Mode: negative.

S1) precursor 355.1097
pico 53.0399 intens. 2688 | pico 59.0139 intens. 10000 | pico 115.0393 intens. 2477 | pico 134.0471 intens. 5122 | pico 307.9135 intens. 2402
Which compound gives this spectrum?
Likely formula C13H24N2O5S ([M+Cl]-, ion C13H24ClN2O5S-). Likely class: Carboxylic acids and derivatives. This ion alone may not settle the call. (p = 0.93). It comes off at 46 s. Energy setting: 30.

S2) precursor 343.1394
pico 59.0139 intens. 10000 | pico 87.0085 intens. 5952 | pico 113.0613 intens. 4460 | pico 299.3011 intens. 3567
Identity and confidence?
Ion formula C16H23O8-; adduct and structure open. (p = 0.96). It comes off at 12 s. Energy setting: 30.

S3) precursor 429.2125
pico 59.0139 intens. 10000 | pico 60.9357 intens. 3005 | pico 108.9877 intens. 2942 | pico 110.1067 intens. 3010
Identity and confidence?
Ion formula C21H33O9-; adduct and structure open. This ion alone may not settle the call. (p = 0.92). It comes off at 33 s. Energy setting: 30.

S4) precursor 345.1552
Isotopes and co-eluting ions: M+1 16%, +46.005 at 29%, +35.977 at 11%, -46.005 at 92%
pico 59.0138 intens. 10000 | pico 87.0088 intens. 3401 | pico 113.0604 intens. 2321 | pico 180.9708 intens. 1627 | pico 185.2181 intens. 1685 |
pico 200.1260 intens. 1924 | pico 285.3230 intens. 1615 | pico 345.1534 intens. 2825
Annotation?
Fragments: 113.0604 C6H9O2-, 87.0088 C3H3O3-, 59.0138 C2H3O2-. Ion formula C16H25O8-; adduct and structure open. (p = 0.97). It comes off at 32 s. Energy setting: 30.

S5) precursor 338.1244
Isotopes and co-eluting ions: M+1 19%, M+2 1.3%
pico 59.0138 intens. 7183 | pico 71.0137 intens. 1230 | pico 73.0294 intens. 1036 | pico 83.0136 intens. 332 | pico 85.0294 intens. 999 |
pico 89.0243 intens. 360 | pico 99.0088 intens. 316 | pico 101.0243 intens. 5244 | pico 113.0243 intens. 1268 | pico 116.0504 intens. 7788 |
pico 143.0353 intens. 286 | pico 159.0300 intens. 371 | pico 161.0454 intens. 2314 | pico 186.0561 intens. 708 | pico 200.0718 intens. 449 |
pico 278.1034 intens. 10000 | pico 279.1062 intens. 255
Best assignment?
Peaks explained: 278.1034 C14H16NO5-, 116.0504 C8H6N-, 101.0243 C4H5O3-, 59.0138 C2H3O2-. Ion formula C16H20NO7-; adduct and structure open. (p = 0.96). It comes off at 47 s. Energy setting: 30.

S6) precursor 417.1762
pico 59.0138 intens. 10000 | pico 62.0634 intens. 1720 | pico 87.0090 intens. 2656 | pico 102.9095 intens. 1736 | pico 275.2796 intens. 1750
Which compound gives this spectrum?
Main product ions: 87.0090 C3H3O3-, 59.0138 C2H3O2-. Ion formula C19H29O10-; adduct and structure open. (p = 0.96). It comes off at 12 s. Energy setting: 30.

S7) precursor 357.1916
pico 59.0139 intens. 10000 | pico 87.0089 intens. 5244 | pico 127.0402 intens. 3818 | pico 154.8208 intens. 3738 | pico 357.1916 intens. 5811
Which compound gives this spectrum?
Fragments: 87.0089 C3H3O3-, 59.0139 C2H3O2-. Ion formula C18H29O7-; adduct and structure open. (p = 0.94). It comes off at 21 s. Energy setting: 30.

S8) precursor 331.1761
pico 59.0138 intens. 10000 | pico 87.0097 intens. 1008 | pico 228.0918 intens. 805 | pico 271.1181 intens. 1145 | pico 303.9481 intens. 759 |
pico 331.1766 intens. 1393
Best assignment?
Peaks explained: 271.1181 C13H19O6-, 87.0097 C3H3O3-, 59.0138 C2H3O2-. Ion formula C16H27O7-; adduct and structure open. (p = 0.98). It comes off at 28 s. Energy setting: 30.

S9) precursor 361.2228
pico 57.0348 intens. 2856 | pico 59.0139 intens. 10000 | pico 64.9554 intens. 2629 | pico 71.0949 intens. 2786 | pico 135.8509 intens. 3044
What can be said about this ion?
Fragment formulas: 59.0139 C2H3O2-, 57.0348 C3H5O-. Ion formula C18H33O7-; adduct and structure open. (p = 0.92). It comes off at 31 s. Energy setting: 30.

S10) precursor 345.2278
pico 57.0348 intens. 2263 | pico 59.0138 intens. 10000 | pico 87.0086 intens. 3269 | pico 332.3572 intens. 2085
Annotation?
Fragment formulas: 87.0086 C3H3O3-, 59.0138 C2H3O2-, 57.0348 C3H5O-. Ion formula C18H33O6-; adduct and structure open. (p = 0.99). It comes off at 8 s. Energy setting: 30.

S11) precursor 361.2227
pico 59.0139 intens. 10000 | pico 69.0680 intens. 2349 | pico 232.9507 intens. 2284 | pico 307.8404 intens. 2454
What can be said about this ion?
Ion formula C18H33O7-; adduct and structure open. (p = 0.97). It comes off at 10 s. Energy setting: 30.

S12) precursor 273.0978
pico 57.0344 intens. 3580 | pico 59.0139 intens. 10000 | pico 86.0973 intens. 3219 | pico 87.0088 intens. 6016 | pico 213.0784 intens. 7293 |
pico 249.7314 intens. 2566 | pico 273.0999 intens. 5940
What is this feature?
Peaks explained: 87.0088 C3H3O3-, 59.0139 C2H3O2-. Ion formula C12H17O7-; adduct and structure open. (p = 0.99). It comes off at 2 s. Energy setting: 30.

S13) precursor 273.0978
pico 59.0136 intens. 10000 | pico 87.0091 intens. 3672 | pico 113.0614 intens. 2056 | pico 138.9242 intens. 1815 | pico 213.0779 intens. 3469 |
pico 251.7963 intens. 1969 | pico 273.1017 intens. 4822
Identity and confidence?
Fragment formulas: 87.0091 C3H3O3-, 59.0136 C2H3O2-. Ion formula C12H17O7-; adduct and structure open. (p = 0.99). It comes off at 38 s. Energy setting: 30.

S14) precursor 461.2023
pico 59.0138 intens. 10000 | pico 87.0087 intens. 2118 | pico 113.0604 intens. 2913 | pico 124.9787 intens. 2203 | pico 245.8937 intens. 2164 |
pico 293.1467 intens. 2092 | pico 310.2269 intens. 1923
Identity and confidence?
Fragments: 113.0604 C6H9O2-, 87.0087 C3H3O3-, 59.0138 C2H3O2-. Ion formula C21H33O11-; adduct and structure open. (p = 0.92). It comes off at 30 s. Energy setting: 30.

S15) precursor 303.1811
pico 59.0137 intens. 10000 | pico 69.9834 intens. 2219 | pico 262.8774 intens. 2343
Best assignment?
Ion formula C15H27O6-; adduct and structure open. (p = 0.91). It comes off at 6 s. Energy setting: 30.

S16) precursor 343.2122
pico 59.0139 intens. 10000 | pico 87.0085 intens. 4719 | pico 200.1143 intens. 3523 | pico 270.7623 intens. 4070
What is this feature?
Main product ions: 87.0085 C3H3O3-, 59.0139 C2H3O2-. Ion formula C18H31O6-; adduct and structure open. (p = 0.98). It comes off at 15 s. Energy setting: 30.

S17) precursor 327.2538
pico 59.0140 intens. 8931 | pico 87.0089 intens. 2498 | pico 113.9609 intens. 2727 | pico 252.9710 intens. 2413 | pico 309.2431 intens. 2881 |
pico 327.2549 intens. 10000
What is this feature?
Fragment formulas: 309.2431 C19H33O3-, 87.0089 C3H3O3-, 59.0140 C2H3O2-. Ion formula C19H35O4-; adduct and structure open. (p = 0.99). It comes off at 38 s. Energy setting: 30.

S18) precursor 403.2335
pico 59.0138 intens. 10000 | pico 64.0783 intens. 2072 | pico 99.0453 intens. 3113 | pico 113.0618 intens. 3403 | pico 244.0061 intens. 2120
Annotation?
Ion formula C20H35O8-; adduct and structure open. (p = 0.96). It comes off at 25 s. Energy setting: 30.

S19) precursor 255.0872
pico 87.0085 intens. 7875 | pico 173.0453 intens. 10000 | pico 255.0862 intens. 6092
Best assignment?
Assigned ions: 173.0453 C7H9O5-, 87.0085 C3H3O3-. Ion formula C12H15O6-; adduct and structure open. (p = 0.97). It comes off at 5 s. Energy setting: 30.

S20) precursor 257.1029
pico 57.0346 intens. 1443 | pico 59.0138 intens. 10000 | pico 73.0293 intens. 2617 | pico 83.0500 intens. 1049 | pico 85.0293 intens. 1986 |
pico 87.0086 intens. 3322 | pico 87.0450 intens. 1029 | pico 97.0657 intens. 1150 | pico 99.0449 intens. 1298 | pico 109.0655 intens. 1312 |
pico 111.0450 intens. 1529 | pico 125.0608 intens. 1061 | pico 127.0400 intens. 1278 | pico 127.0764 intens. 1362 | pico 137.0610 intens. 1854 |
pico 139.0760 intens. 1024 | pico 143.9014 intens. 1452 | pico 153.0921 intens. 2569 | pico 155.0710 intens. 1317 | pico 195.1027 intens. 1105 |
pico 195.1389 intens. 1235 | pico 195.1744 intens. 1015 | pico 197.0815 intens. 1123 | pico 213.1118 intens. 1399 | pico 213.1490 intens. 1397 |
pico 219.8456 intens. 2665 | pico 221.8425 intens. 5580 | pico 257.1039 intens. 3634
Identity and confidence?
Main product ions: 153.0921 C9H13O2-, 137.0610 C8H9O2-, 87.0086 C3H3O3-, 85.0293 C4H5O2-, 73.0293 C3H5O2-, 59.0138 C2H3O2-. Ion formula C12H17O6-; adduct and structure open. (p = 0.99). It comes off at 40 s. Energy setting: 30.

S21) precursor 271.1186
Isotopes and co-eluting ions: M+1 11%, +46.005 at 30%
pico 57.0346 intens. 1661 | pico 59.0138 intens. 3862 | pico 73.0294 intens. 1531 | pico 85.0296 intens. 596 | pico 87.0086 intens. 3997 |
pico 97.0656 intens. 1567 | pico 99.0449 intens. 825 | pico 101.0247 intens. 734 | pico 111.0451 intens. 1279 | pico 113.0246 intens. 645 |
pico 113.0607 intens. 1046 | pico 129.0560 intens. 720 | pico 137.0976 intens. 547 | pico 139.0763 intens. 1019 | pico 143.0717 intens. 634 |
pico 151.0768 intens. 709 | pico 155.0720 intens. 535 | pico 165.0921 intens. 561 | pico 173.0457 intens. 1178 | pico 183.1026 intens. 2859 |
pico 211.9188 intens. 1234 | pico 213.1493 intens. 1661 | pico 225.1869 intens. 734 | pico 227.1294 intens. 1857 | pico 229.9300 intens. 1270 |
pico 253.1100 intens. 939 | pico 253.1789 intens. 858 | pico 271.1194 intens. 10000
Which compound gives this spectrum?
Main product ions: 183.1026 C10H15O3-, 87.0086 C3H3O3-, 59.0138 C2H3O2-. Best ion formula, uncertain: C13H19O6-. (p = 0.81). It comes off at 26 s. Energy setting: 30.

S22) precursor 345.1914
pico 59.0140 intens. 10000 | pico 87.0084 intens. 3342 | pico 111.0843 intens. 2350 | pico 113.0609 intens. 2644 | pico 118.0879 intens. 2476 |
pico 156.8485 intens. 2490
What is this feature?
Peaks explained: 87.0084 C3H3O3-, 59.0140 C2H3O2-. Ion formula C17H29O7-; adduct and structure open. (p = 0.97). It comes off at 18 s. Energy setting: 30.

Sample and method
Organism: Caenorhabditis elegans
MS platform: Thermo Orbitrap ID-X Tribrid
Genotype: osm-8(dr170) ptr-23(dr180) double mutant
Method: negative mode lipidomics, C18
Material: whole worms (day 1 adults)
Medium: NGM plates with OP50, 51 mM NaCl
Time: day 1 adult
This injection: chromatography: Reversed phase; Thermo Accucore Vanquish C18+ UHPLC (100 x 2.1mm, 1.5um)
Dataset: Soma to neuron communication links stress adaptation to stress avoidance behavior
